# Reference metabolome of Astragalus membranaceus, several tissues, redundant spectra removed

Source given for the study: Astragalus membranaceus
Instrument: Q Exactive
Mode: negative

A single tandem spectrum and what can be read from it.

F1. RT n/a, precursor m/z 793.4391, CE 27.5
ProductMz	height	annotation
59.0139	100	C2H3O2-
71.0138	21	C3H3O2-
73.0294	17	C3H5O2-
85.0295	8	C4H5O2-
89.0244	11	C3H5O3-
101.0244	18	C4H5O3-
113.0246	16	C5H5O3-
673.3965	30	C38H57O10-
691.4069	19	C38H59O11-
733.4183	78	C40H61O12- (loss of C2H4O2)
Annotation: The ion is C42H65O14-.
